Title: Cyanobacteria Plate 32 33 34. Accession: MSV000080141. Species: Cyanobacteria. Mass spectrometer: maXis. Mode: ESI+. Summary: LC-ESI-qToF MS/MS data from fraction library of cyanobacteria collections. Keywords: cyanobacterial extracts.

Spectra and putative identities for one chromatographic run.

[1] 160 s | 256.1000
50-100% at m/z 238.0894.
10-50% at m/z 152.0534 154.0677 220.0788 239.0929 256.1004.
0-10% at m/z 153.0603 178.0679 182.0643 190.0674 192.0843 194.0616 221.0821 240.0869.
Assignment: Fragments: 238.0894 C12H16NO2S+, 220.0788 C12H14NOS+, 190.0674 C11H12NS+, 154.0677 C8H12NS+. Ion formula C12H18NO3S+; adduct and structure open. Estimated probability 0.99.

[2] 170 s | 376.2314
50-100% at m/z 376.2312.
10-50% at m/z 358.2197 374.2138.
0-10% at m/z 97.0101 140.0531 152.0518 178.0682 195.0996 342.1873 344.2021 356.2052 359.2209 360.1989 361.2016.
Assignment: Main product ions: 360.1989 C21H30NO2S+, 358.2197 C22H32NOS+. Precursor ion composition C22H34NO2S+; no structure assigned.

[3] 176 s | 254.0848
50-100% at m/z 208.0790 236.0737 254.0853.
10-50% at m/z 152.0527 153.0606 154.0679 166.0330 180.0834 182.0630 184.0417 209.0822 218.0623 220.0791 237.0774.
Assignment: Peaks explained: 236.0737 C12H14NO2S+, 208.0790 C11H14NOS+, 180.0834 C10H14NS+, 154.0679 C8H12NS+. Ion C12H16NO3S+, likely [M+H]+ of C12H15NO3S; structure open. Estimated probability 0.85.

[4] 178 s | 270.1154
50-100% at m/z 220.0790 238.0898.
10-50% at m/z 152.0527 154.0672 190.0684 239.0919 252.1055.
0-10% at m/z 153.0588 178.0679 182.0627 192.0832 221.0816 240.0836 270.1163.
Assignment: Main product ions: 252.1055 C13H18NO2S+, 238.0898 C12H16NO2S+, 220.0790 C12H14NOS+. Ion C13H20NO3S+, likely [M+H]+ of C13H19NO3S; structure open. Class: Azoles. Estimated probability 0.95.

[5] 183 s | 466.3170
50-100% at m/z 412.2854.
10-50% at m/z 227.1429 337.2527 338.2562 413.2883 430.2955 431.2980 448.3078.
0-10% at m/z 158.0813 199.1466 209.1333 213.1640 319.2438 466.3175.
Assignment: Losses: H4O2 (two waters) to 430.2955. Putatively glycocholic acid (C26H43NO6, [M+H]+): CC(CCC(O)=NCC(=O)O)C1CCC2C3C(O)CC4CC(O)CCC4(C)C3CC(O)C12C

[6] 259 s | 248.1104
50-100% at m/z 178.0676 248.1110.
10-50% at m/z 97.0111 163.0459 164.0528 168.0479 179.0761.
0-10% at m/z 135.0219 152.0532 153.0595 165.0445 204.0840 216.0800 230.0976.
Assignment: Peaks explained: 178.0676 C10H12NS+, 164.0528 C9H10NS+, 97.0111 C5H5S+. Best ion formula, uncertain: C14H18NOS+. Estimated probability 0.84.

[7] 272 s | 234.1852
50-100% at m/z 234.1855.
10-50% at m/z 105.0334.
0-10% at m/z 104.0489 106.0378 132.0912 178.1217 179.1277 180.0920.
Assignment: Main product ions: 178.1217 C11H16NO+, 105.0334 C7H5O+, 104.0489 C7H6N+. Ion C15H24NO+, likely [M+H]+ of C15H23NO; structure open. Estimated probability 0.98.
Chance of each structure for C15H23NO [M+H]+: N,N-dibutylbenzamide, CCCCN(CCCC)C(=O)c1ccccc1, p=51%; other, p=49%

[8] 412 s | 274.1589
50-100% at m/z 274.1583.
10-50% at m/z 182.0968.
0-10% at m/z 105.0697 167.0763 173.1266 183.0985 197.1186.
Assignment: Fragments: 182.0968 C13H12N+, 105.0697 C8H9+. Ion C20H20N+, likely [M+H]+ of C20H19N; structure open. Class: Benzene and substituted derivatives. Estimated probability 0.98.
